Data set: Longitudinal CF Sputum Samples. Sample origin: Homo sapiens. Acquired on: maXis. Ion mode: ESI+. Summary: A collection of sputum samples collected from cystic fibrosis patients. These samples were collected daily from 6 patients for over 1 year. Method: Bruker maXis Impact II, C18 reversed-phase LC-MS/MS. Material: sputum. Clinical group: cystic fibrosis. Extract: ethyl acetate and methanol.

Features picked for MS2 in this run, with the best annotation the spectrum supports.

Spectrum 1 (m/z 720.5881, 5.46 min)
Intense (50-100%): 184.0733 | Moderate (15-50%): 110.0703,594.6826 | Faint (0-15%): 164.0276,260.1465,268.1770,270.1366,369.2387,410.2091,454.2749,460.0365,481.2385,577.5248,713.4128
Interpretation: [M+H]+ of PC O-32:0, C40H82NO7P (rule-based lipid annotation).

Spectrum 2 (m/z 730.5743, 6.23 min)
Intense (50-100%): 184.0722,339.2884 [C21H39O3+] | Moderate (15-50%): 337.2724 [C21H37O3+],340.2927,392.2875 | Faint (0-15%): 110.0715,125.0010,185.0782,338.2796 [C17H41NO3P+],363.2845,437.1859,438.1894,587.5406 [C39H71O3+ (loss of C2H10NO4P)],589.5399
Interpretation: Ion formula C41H81NO7P+; adduct and structure open. Class: Glycerophospholipids.

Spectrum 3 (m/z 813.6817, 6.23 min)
Intense (50-100%): 184.0742 | Moderate (15-50%): 204.0863,207.9977,264.2682 [C18H34N+] | Faint (0-15%): 138.0529,168.0655 [C8H10NO3+],185.0773,274.0980,337.2654,339.2877 [C21H39O3+],366.1361,627.5380,628.5337,629.5468
Interpretation: [M+H]+ of SM 42:2;O2, C47H93N2O6P (rule-based lipid annotation).

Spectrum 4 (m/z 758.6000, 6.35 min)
Intense (50-100%): 184.0727,274.0916 | Moderate (15-50%): 168.0660 [C8H10NO3+],204.0848,264.2717,292.1013,339.2857 [C21H39O3+],366.1375,520.5082 [C34H66NO2+],614.5565 [C37H77NO3P+ (loss of C6H8O4)] | Faint (0-15%): 337.2704 [C21H37O3+],437.1972,438.1976,615.5750 [C41H75O3+ (loss of C2H10NO4P)]
Interpretation: Formula only (level 4): ion C43H85NO7P+; adduct uncertain.

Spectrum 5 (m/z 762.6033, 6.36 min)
Intense (50-100%): 184.0743 | Moderate (15-50%): 168.0664 [C8H10NO3+],204.0846 [C8H14NO5+],264.2688 [C18H34N+],274.0930 | Faint (0-15%): 138.0546 [C7H8NO2+],167.0350 [C8H7O4+],185.0757,197.0447 [C9H9O5+],265.2700,275.0892,292.1114,366.1409,520.5041 [C34H66NO2+]
Interpretation: phosphatidylcholine; PC 34:0; C42H84NO8P; [M+H]+.

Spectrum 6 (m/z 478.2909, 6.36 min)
Intense (50-100%): 337.2721 [C21H37O3+ (loss of C2H8NO4P)],339.2865 [C21H39O3+ (loss of C2H6NO4P)] | Moderate (15-50%): 123.1156 [C9H15+],161.1359,306.2777 [C20H36NO+ (loss of C3H9O6P)],338.2791 [C17H41NO3P+ (loss of C6H4O4)] | Faint (0-15%): 83.0900,93.0685 [C7H9+],95.0822,121.1031,135.1160 [C10H15+],151.1453,176.0686 [C10H10NO2+],308.2969
Interpretation: [M+H]+ of LPE 18:2, C23H44NO7P (rule-based lipid annotation).

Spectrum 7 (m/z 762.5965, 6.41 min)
Intense (50-100%): 184.0729 | Moderate (15-50%): 264.2645,274.0923 | Faint (0-15%): 124.9982,138.0568,185.0776,186.0743 [C8H12NO4+],204.0877 [C8H14NO5+],265.2726,339.2902 [C21H39O3+],366.1363,502.5110,520.5070 [C34H66NO2+],521.5107
Interpretation: Lipid: PC 34:0 (C42H84NO8P, [M+H]+).

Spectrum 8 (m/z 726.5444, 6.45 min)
Intense (50-100%): 337.2718 [C21H37O3+] | Moderate (15-50%): 184.0729,339.2906,361.2751,437.1899 | Faint (0-15%): 109.0994 [C8H13+],307.2993 [C21H39O+],338.2766,363.2909,390.2724 [C20H41NO4P+],392.2882 [C20H43NO4P+],542.4975,585.5124,587.5366 [C39H71O3+ (loss of C2H6NO4P)]
Interpretation: Ion formula C41H77NO7P+; adduct and structure open. Class: Glycerophospholipids.

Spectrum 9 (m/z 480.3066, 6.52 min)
Intense (50-100%): 339.2906 [C21H39O3+ (loss of C2H8NO4P)] | Moderate (15-50%): 308.2908 | Faint (0-15%): 93.0706 [C7H9+],135.1145,155.0048,170.9096,183.1035,205.1911,221.0756,261.1608,291.1233,333.1757,337.2753 [C21H37O3+ (loss of C2H10NO4P)],340.2861 [C20H38NO3+ (loss of C3H9O4P)]
Interpretation: Fragments are those of a lysophosphatidylethanolamine. Mass fits LPE 18:1, C23H46NO7P, as [M+H]+.

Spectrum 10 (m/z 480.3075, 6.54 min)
Intense (50-100%): 339.2879 [C21H39O3+ (loss of C2H8NO4P)] | Moderate (15-50%): 109.1028,121.1019 [C9H13+],135.1168 [C10H15+] | Faint (0-15%): 81.0677,84.0857,131.0844 [C10H11+],163.1523,190.9687,247.2369,308.2914 [C20H38NO+ (loss of C3H9O6P)],337.2697 [C21H37O3+ (loss of C2H10NO4P)],340.2980,341.2898
Interpretation: [M+H]+ of LPE 18:1, C23H46NO7P (rule-based lipid annotation).

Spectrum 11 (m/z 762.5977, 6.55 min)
Intense (50-100%): 184.0736 | Moderate (15-50%): 204.0857 [C8H14NO5+],264.2677 [C18H34N+] | Faint (0-15%): 138.0575,167.0343 [C8H7O4+],185.0788,186.0736,252.2695 [C17H34N+],274.0913,282.2786 [C18H36NO+],366.1387,520.5023,577.5225 [C37H69O4+ (loss of C5H16NO4P)],760.5711
Interpretation: Level 3: PC 34:0 | C42H84NO8P | [M+H]+.

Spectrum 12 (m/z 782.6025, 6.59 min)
Intense (50-100%): 184.0730 | Faint (0-15%): 86.0985,104.1071 [C5H14NO+],135.0814 [C9H11O+],314.0830,337.2703 [C21H37O3+],339.2901 [C21H39O3+],361.2676,367.1807,446.3347 [C24H49NO4P+],539.3455,633.8496,634.3509,728.1931
Interpretation: Ion formula probably C45H85NO7P+. Class: Glycerophospholipids.

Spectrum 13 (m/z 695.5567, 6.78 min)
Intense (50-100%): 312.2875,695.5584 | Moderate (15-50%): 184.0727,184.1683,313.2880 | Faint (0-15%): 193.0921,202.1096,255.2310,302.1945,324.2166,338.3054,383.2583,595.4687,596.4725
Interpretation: No annotation.

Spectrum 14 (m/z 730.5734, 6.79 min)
Intense (50-100%): 184.0731,339.2883 [C21H39O3+] | Moderate (15-50%): 337.2737 [C21H37O3+] | Faint (0-15%): 135.1177 [C10H15+],185.0760,307.3011 [C21H39O+],308.3009,338.2759,340.2943,392.2898 [C20H43NO4P+],587.5339,591.5699 [C39H75O3+ (loss of C2H6NO4P)],695.5591,696.5529
Interpretation: Ion formula C41H81NO7P+; adduct and structure open. Class: Glycerophospholipids.

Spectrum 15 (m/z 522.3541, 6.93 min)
Intense (50-100%): 184.0726 | Moderate (15-50%): 104.1095 | Faint (0-15%): 86.0958,124.9997 [C2H6O4P+],125.0339,139.0058,140.0686,185.0744,186.0766,190.9883,215.1396,252.1393,339.2885 [C21H39O3+ (loss of C5H14NO4P)],522.3597 [C26H53NO7P+ precursor]
Interpretation: Ion formula C26H53NO7P+; adduct and structure open. Class: Glycerophospholipids.

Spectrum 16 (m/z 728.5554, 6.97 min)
Intense (50-100%): 184.0732,337.2725 [C21H37O3+],339.2885 [C21H39O3+] | Moderate (15-50%): 338.2795 [C17H41NO3P+],340.2951,392.2926 | Faint (0-15%): 307.3012 [C21H39O+],312.2903 [C19H38NO2+],323.1469,390.2797 [C27H36NO+],585.5223 [C39H69O3+ (loss of C2H10NO4P)],587.5305,589.5640,695.5643
Interpretation: Ion formula C41H79NO7P+; adduct and structure open. Class: Glycerophospholipids.

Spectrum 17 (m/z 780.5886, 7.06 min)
Intense (50-100%): 184.0730 | Moderate (15-50%): 337.2714 [C21H37O3+],361.2762 | Faint (0-15%): 109.0994 [C8H13+],203.1788 [C15H23+],269.2224,339.2876 [C21H39O3+],387.2878 [C25H39O3+],388.2987,389.3086,591.5455,637.5479,641.5822,723.4922
Interpretation: Ion formula C45H83NO7P+; adduct and structure open. Class: Glycerophospholipids.

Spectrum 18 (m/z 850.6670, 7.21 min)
Intense (50-100%): 184.0724,850.6661 [C50H93NO7P+ precursor] | Moderate (15-50%): 366.1364,419.1772,575.5065 [C37H67O4+] | Faint (0-15%): 119.0847 [C9H11+],123.0428 [C7H7O2+],186.0706,414.2256,420.1958,459.2185,589.5283 [C35H74O4P+],726.0610,807.9949
Interpretation: Level 3: PC O-42:5 | C50H92NO7P | [M+H]+.

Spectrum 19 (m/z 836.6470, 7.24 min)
Intense (50-100%): 184.0721 | Moderate (15-50%): 575.5028 [C37H67O4+] | Faint (0-15%): 185.0755,264.2659 [C18H34N+],265.2489,337.2698 [C21H37O3+],361.2729 [C23H37O3+],363.2872 [C23H39O3+],366.1373,576.5001 [C36H66NO4+],577.5125,653.5529 [C43H73O4+ (loss of C6H18NO3P)],655.5560,695.6641
Interpretation: The ion is best explained as C49H91NO7P+.

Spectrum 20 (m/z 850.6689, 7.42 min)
Intense (50-100%): 184.0732 | Moderate (15-50%): 577.5138,848.6469,850.6747 [C50H93NO7P+ precursor] | Faint (0-15%): 124.0727,269.1371,366.1315,589.5202 [C38H69O4+],605.5422,696.9169,714.3699,771.0656,808.0005,820.4238
Interpretation: ether phosphatidylcholine; PC O-42:5; C50H92NO7P; [M+H]+.

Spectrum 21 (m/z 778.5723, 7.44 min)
Intense (50-100%): 184.0729 | Moderate (15-50%): 361.2734 [C23H37O3+],591.5499 | Faint (0-15%): 109.1027,185.0757,339.2820,363.2848,387.2868 [C25H39O3+],389.3005 [C25H41O3+],390.3078,418.3025,592.5618,637.5534 [C43H73O3+ (loss of C2H8NO4P)],639.5748 [C43H75O3+ (loss of C2H6NO4P)]
Interpretation: Ion formula C45H81NO7P+; adduct and structure open. Class: Glycerophospholipids.

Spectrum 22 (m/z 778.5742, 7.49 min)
Intense (50-100%): 184.0735 | Moderate (15-50%): 361.2720 [C23H37O3+],591.5579 | Faint (0-15%): 164.0112,185.0771,203.1766,337.2702 [C21H37O3+],387.2875 [C25H39O3+],388.2873,389.3019 [C25H41O3+],417.2937,592.5441,639.5667,641.5832 [C43H77O3+ (loss of C2H4NO4P)]
Interpretation: Ion formula C45H81NO7P+; adduct and structure open. Class: Glycerophospholipids.

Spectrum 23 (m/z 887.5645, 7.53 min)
Intense (50-100%): 627.5334 [C41H71O4+] | Moderate (15-50%): 341.3038 [C21H41O3+],628.5406,629.5469 | Faint (0-15%): 184.0737,203.1781,264.2719,283.0169 [C15H8O4P+],342.3087,361.2798,625.5208,626.5205,630.5480,631.5735
Interpretation: Ion C47H84O13P+, likely [M+H]+ of C47H83O13P; structure open. Class: Glycerophospholipids.

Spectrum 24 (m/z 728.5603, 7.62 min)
Intense (50-100%): 184.0728,339.2883 [C21H39O3+] | Moderate (15-50%): 337.2733 [C21H37O3+] | Faint (0-15%): 307.3022,338.2766,340.2917,340.3203 [C21H42NO2+],361.2721 [C23H37O3+],390.2729 [C20H41NO4P+],392.2914,585.5273 [C39H69O3+ (loss of C2H10NO4P)],587.5351 [C39H71O3+ (loss of C2H8NO4P)],589.5516 [C39H73O3+ (loss of C2H6NO4P)],668.4964 [C38H71NO6P+ (loss of C3H8O)]
Interpretation: Ion formula C41H79NO7P+; adduct and structure open. Class: Glycerophospholipids.

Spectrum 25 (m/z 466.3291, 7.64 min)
Intense (50-100%): 294.3151 [C20H40N+ (loss of C3H9O6P)] | Moderate (15-50%): 312.3212 | Faint (0-15%): 79.0521,137.0556,149.1339,155.0075,221.1503,236.1154,281.0970,295.3203,296.3187,313.3333,362.2773,392.2900
Interpretation: Ion C23H49NO6P+, likely [M+H]+ of C23H48NO6P; structure open. Class: Glycerophospholipids.
Possible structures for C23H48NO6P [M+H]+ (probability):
- CCCCCCCCC=CCCCCCCCCNCCOP(=O)(O)OCC(O)CO (in silico), p=9%
- none of these, p=91%

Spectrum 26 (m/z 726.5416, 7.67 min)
Intense (50-100%): 184.0719,337.2726 [C21H37O3+],339.2885 [C21H39O3+],361.2706 [C23H37O3+] | Moderate (15-50%): 119.0856 [C9H11+],185.0783,338.2748,362.2758,364.2571 [C18H39NO4P+],390.2764,585.5275 [C39H69O3+ (loss of C2H8NO4P)] | Faint (0-15%): 307.2994 [C21H39O+],392.2904,583.5043 [C39H67O3+ (loss of C2H10NO4P)]
Interpretation: Ion formula C41H77NO7P+; adduct and structure open. Class: Glycerophospholipids.

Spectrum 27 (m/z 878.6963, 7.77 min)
Intense (50-100%): 184.0732 | Moderate (15-50%): 603.5243,878.7010 [C52H97NO7P+ precursor] | Faint (0-15%): 185.0763,204.0858,366.1337,387.2379,601.5196 [C39H69O4+],602.5192,604.5278,605.5500 [C39H73O4+],606.5444 [C38H72NO4+],650.7721,876.6667
Interpretation: [M+H]+ of PC O-44:5, C52H96NO7P (rule-based lipid annotation).

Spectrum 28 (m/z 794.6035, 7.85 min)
Intense (50-100%): 184.0728 | Moderate (15-50%): 605.5482 [C39H73O4+ (loss of C7H12NO3P)],606.5530 [C35H77NO4P+ (loss of C11H8O3)] | Faint (0-15%): 185.0764,607.5555,792.5872,794.6024 [C46H85NO7P+ precursor]
Interpretation: Lipid: PC O-38:5 (C46H84NO7P, [M+H]+).

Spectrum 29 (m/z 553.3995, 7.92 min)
Intense (50-100%): 181.0956 [C9H13N2O2+] | Moderate (15-50%): 149.0587 [C9H9O2+],219.1719 [C15H23O+],237.1588 [C13H21N2O2+],238.1611 | Faint (0-15%): 107.0536,121.0593,163.0715,163.1096,259.1709,329.1425,385.2084,386.2141,441.2725
Interpretation: Formula C34H52N2O4, ion [M+H]+. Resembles Antioxidant 1024 (CC(C)(C)c1cc(CCC(=O)NNC(=O)CCc2cc(C(C)(C)C)c(O)c(C(C)(C)C)c2)cc(C(C)(C)C)c1O) but not peak for peak; possibly an isomer.

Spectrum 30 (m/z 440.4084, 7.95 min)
Intense (50-100%): 283.2612 [C18H35O2+ (loss of C9H19NO)],340.3213 [C21H42NO2+ (loss of C6H12O)] | Moderate (15-50%): 284.2664,300.2880 [C18H38NO2+ (loss of C9H16O)],341.3238,440.4062 [C27H54NO3+ precursor] | Faint (0-15%): 80.0606,97.1025,102.0907 [C5H12NO+],110.0759,123.1171 [C9H15+],184.1674,196.0750,378.3227
Interpretation: Ion C27H54NO3+, likely [M+H]+ of C27H53NO3; structure open. Class: Fatty Acyls.
Possible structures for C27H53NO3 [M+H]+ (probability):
- CCCCCCCCCCCCCCCC(=O)OCCN1C(C)(C)CC(O)CC1(C)C (in silico), p=21%
- none of these, p=79%

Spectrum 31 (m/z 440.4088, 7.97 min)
Intense (50-100%): 283.2626 [C18H35O2+ (loss of C9H19NO)],340.3195 [C21H42NO2+ (loss of C6H12O)] | Moderate (15-50%): 102.0911 [C5H12NO+],284.2656,341.3229,440.4094 [C27H54NO3+ precursor] | Faint (0-15%): 285.2728,300.2871 [C18H38NO2+ (loss of C9H16O)],301.2927,342.3240,384.3419
Interpretation: Ion C27H54NO3+, likely [M+H]+ of C27H53NO3; structure open. Class: Fatty Acyls.
Possible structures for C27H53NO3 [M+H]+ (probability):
- CCCCCCCCCCCCCCCC(=O)OCCN1C(C)(C)CC(O)CC1(C)C (in silico), p=21%
- none of these, p=79%

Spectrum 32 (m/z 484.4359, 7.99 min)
Intense (50-100%): 283.2641 [C18H35O2+],340.3212 [C21H42NO2+ (loss of C8H16O2)] | Moderate (15-50%): 284.2711,300.2893 [C18H38NO2+ (loss of C11H20O2)],341.3229,484.4371 [C29H58NO4+ precursor] | Faint (0-15%): 81.0724,85.0619,97.1021 [C7H13+],102.0912 [C5H12NO+],204.1105,276.1213,342.3243,353.1895
Interpretation: Ion formula C29H58NO4+; adduct and structure open. Class: Fatty Acyls.

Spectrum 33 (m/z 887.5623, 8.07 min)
Intense (50-100%): 627.5313 [C41H71O4+] | Moderate (15-50%): 184.0719,341.3029 [C21H41O3+],628.5330,629.5413 | Faint (0-15%): 95.0859 [C7H11+],175.1443,203.1774 [C15H23+],267.2673 [C18H35O+],269.2258 [C20H29+],283.0179,342.3015,395.3051,885.5550
Interpretation: Ion C47H84O13P+, likely [M+H]+ of C47H83O13P; structure open. Class: Glycerophospholipids.
